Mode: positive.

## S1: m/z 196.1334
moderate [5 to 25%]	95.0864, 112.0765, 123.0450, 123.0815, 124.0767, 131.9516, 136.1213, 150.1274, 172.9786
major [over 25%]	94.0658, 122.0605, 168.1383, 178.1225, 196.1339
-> Composition C11H18NO2+; not identified further. Confidence 0.99. tR 247 s.
Annotated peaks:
  m/z 196.1339 C11H18NO2+ (precursor)
  m/z 178.1225 C11H16NO+ (loss of H2O)
  m/z 168.1383 C10H18NO+ (loss of CO)
  m/z 124.0767 C7H10NO+ (loss of C4H8O)
  m/z 123.0815 C8H11O+ (loss of C3H7NO)
  m/z 123.0450 C7H7O2+ (loss of C4H11N)
  m/z 122.0605 C7H8NO+ (loss of C4H10O)
  m/z 112.0765 C6H10NO+ (loss of C5H8O)
  m/z 95.0864 C7H11+ (loss of C4H7NO2)
  m/z 94.0658 C6H8N+ (loss of C5H10O2)

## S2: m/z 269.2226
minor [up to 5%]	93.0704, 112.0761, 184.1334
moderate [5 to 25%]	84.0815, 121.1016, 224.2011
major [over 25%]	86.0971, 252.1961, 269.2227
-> Composition C15H29N2O2+; not identified further. Confidence 0.98. tR 248 s.
Annotated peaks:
  m/z 269.2227 C15H29N2O2+ (precursor)
  m/z 252.1961 C15H26NO2+ (loss of NH3)
  m/z 224.2011 C14H26NO+ (loss of CH3NO)
  m/z 184.1334 C10H18NO2+ (loss of C5H11N)
  m/z 121.1016 C9H13+ (loss of C6H16N2O2)
  m/z 112.0761 C6H10NO+ (loss of C9H19NO)
  m/z 86.0971 C5H12N+ (loss of C10H17NO2)
  m/z 84.0815 C5H10N+ (loss of C10H19NO2)

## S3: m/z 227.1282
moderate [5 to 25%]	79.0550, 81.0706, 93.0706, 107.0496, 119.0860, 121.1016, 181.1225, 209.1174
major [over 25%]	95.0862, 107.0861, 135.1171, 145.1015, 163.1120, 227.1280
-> C12H19O4+; most likely C12H18O4 as [M+H]+. No structure assigned. Confidence 0.85. tR 249 s.
Annotated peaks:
  m/z 227.1280 C12H19O4+ (precursor)
  m/z 209.1174 C12H17O3+ (loss of H2O)
  m/z 181.1225 C11H17O2+ (loss of CH2O2)
  m/z 163.1120 C11H15O+ (loss of CH2O2 + H2O)
  m/z 145.1015 C11H13+ (loss of CH6O4)
  m/z 135.1171 C10H15+ (loss of C2H4O4)
  m/z 121.1016 C9H13+ (loss of C3H6O4)
  m/z 119.0860 C9H11+ (loss of C3H8O4)
  m/z 107.0861 C8H11+ (loss of C4H8O4)
  m/z 107.0496 C7H7O+ (loss of C5H12O3)
  m/z 95.0862 C7H11+ (loss of C5H8O4)
  m/z 93.0706 C7H9+ (loss of C5H10O4)
  m/z 81.0706 C6H9+ (loss of C6H10O4)
  m/z 79.0550 C6H7+ (loss of C6H12O4)

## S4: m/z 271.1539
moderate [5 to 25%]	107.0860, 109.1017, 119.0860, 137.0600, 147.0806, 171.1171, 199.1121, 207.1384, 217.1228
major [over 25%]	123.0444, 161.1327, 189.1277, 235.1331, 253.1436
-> C14H23O5+; most likely C14H22O5 as [M+H]+. No structure assigned. Confidence 0.99. tR 252 s.
Annotated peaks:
  m/z 253.1436 C14H21O4+ (loss of H2O)
  m/z 235.1331 C14H19O3+ (loss of 2 H2O)
  m/z 217.1228 C14H17O2+ (loss of 3 H2O)
  m/z 207.1384 C13H19O2+ (loss of CH2O2 + H2O)
  m/z 199.1121 C14H15O+ (loss of H8O4)
  m/z 189.1277 C13H17O+ (loss of CH6O4)
  m/z 171.1171 C13H15+ (loss of CH8O5)
  m/z 161.1327 C12H17+ (loss of C2H6O5)
  m/z 147.0806 C10H11O+ (loss of C4H12O4)
  m/z 137.0600 C8H9O2+ (loss of C6H14O3)
  m/z 123.0444 C7H7O2+ (loss of C7H16O3)
  m/z 119.0860 C9H11+ (loss of C5H12O5)
  m/z 109.1017 C8H13+ (loss of C6H10O5)
  m/z 107.0860 C8H11+ (loss of C6H12O5)

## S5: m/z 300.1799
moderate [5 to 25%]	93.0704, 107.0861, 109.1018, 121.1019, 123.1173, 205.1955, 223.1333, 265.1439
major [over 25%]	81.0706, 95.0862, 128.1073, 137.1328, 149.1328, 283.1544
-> Composition C15H26NO5+; not identified further. Confidence 0.97. tR 253 s.
Annotated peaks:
  m/z 283.1544 C15H23O5+ (loss of NH3)
  m/z 265.1439 C15H21O4+ (loss of H2O + NH3)
  m/z 223.1333 C13H19O3+ (loss of C2H7NO2)
  m/z 149.1328 C11H17+ (loss of C4H9NO5)
  m/z 137.1328 C10H17+ (loss of C5H9NO5)
  m/z 123.1173 C9H15+ (loss of C6H11NO5)
  m/z 121.1019 C9H13+ (loss of C6H13NO5)
  m/z 109.1018 C8H13+ (loss of C7H13NO5)
  m/z 107.0861 C8H11+ (loss of C7H15NO5)
  m/z 95.0862 C7H11+
  m/z 93.0704 C7H9+
  m/z 81.0706 C6H9+

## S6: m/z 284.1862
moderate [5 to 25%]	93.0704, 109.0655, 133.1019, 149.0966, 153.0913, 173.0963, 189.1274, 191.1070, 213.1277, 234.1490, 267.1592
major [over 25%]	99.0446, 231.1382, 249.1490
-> Composition C15H26NO4+; not identified further. Confidence 1.00. tR 256 s.
Annotated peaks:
  m/z 267.1592 C15H23O4+ (loss of NH3)
  m/z 249.1490 C15H21O3+ (loss of H2O + NH3)
  m/z 234.1490 C14H20NO2+ (loss of CH6O2)
  m/z 231.1382 C15H19O2+ (loss of 2 H2O + NH3)
  m/z 213.1277 C15H17O+ (loss of H9NO3)
  m/z 191.1070 C12H15O2+ (loss of C3H11NO2)
  m/z 189.1274 C13H17O+ (loss of C2H9NO3)
  m/z 173.0963 C12H13O+ (loss of C3H13NO3)
  m/z 153.0913 C9H13O2+ (loss of C6H13NO2)
  m/z 149.0966 C10H13O+ (loss of C5H13NO3)
  m/z 133.1019 C10H13+ (loss of C5H13NO4)
  m/z 109.0655 C7H9O+ (loss of C8H17NO3)
  m/z 99.0446 C5H7O2+ (loss of C10H19NO2)
  m/z 93.0704 C7H9+ (loss of C8H17NO4)

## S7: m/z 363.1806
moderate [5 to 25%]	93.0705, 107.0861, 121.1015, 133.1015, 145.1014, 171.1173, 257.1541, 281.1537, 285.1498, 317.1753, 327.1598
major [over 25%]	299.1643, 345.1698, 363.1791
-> Unassigned. tR 258 s.

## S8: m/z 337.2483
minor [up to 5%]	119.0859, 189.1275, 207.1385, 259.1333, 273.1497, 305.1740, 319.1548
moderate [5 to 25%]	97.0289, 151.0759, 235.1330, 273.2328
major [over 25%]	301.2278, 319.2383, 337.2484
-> C19H33N2O3+; most likely C19H32N2O3 as [M+H]+. No structure assigned. Confidence 0.73. tR 258 s.
Possible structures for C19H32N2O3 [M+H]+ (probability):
  CCCCCC(O)C=CC1C2CC(NN2)C1C=CCCCC(=O)O, p=27%
  11-hydroxy-4-(1H-pyrrol-2-ylamino)pentadec-2-enoic acid, CCCCC(O)CCCCCCC(C=CC(=O)O)Nc1ccc[nH]1, p=9%
  8-(5-octyl-2-oxoimidazol-4-yl)octanoic acid, CCCCCCCCC1=NC(=O)N=C1CCCCCCCC(=O)O, p=6%
  something else, p=58%
Annotated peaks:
  m/z 337.2484 C19H33N2O3+ (precursor)
  m/z 319.2383 C19H31N2O2+ (loss of H2O)
  m/z 301.2278 C19H29N2O+ (loss of 2 H2O)
  m/z 273.2328 C18H29N2+ (loss of CH2O2 + H2O)
  m/z 235.1330 C14H19O3+ (loss of C5H14N2)
  m/z 151.0759 C9H11O2+ (loss of C10H22N2O)
  m/z 97.0289 C5H5O2+

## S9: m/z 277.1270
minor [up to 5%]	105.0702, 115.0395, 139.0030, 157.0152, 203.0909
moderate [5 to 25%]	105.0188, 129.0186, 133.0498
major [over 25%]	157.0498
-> [M+H]+, C12H20O7, CCOC(=O)CC(O)(CC(=O)OCC)C(=O)OCC, Triethyl citrate [level 2] No standard was run, so an isomer is possible. tR 259 s.
Annotated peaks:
  m/z 157.0498 C7H9O4+ (loss of C5H12O3)
  m/z 133.0498 C5H9O4+ (loss of C7H12O3)
  m/z 129.0186 C5H5O4+ (loss of C7H16O3)
  m/z 115.0395 C5H7O3+ (loss of C7H14O4)
  m/z 105.0188 C3H5O4+ (loss of C9H16O3)

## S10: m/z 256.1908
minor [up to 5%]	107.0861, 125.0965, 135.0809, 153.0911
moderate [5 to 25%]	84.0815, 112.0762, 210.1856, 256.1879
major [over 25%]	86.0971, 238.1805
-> C14H26NO3+; most likely C14H25NO3 as [M+H]+. No structure assigned. Confidence 0.98. tR 260 s.
Possible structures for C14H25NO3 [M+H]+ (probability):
  O=C(O)CCCCCCCC(=O)N1CCCCC1 (in silico), p=20%
  something else, p=80%
Annotated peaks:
  m/z 238.1805 C14H24NO2+ (loss of H2O)
  m/z 210.1856 C13H24NO+ (loss of CH2O2)
  m/z 153.0911 C9H13O2+ (loss of C5H13NO)
  m/z 112.0762 C6H10NO+ (loss of C8H16O2)
  m/z 107.0861 C8H11+ (loss of C6H15NO3)
  m/z 86.0971 C5H12N+ (loss of C9H14O3)
  m/z 84.0815 C5H10N+ (loss of C9H16O3)

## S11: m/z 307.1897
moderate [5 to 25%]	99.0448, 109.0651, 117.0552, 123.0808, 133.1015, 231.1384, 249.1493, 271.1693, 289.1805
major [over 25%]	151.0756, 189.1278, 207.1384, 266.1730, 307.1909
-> Composition C18H27O4+; not identified further. Confidence 1.00. tR 260 s.
Annotated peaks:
  m/z 307.1909 C18H27O4+ (precursor)
  m/z 289.1805 C18H25O3+ (loss of H2O)
  m/z 271.1693 C18H23O2+ (loss of 2 H2O)
  m/z 249.1493 C15H21O3+ (loss of C3H6O)
  m/z 231.1384 C15H19O2+ (loss of C3H8O2)
  m/z 207.1384 C13H19O2+ (loss of C5H8O2)
  m/z 189.1278 C13H17O+ (loss of C5H10O3)
  m/z 151.0756 C9H11O2+ (loss of C9H16O2)
  m/z 133.1015 C10H13+ (loss of C8H14O4)
  m/z 123.0808 C8H11O+ (loss of C10H16O3)
  m/z 117.0552 C5H9O3+ (loss of C13H18O)
  m/z 109.0651 C7H9O+ (loss of C11H18O3)
  m/z 99.0448 C5H7O2+

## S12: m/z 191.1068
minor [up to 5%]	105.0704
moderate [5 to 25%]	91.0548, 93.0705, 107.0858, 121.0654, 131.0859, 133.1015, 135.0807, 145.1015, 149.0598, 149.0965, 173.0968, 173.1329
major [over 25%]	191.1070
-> Composition C12H15O2+; not identified further. Confidence 1.00. tR 260 s.
Annotated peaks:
  m/z 191.1070 C12H15O2+ (precursor)
  m/z 173.0968 C12H13O+ (loss of H2O)
  m/z 149.0965 C10H13O+ (loss of C2H2O)
  m/z 149.0598 C9H9O2+ (loss of C3H6)
  m/z 145.1015 C11H13+ (loss of CH2O2)
  m/z 135.0807 C9H11O+ (loss of C3H4O)
  m/z 133.1015 C10H13+ (loss of C2H2O2)
  m/z 131.0859 C10H11+ (loss of C2H4O2)
  m/z 121.0654 C8H9O+ (loss of C4H6O)
  m/z 107.0858 C8H11+ (loss of C4H4O2)
  m/z 105.0704 C8H9+ (loss of C4H6O2)
  m/z 93.0705 C7H9+ (loss of C5H6O2)
  m/z 91.0548 C7H7+ (loss of C5H8O2)

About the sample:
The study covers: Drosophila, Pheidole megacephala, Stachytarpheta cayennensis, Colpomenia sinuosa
MS platform: Q Exactive
Method: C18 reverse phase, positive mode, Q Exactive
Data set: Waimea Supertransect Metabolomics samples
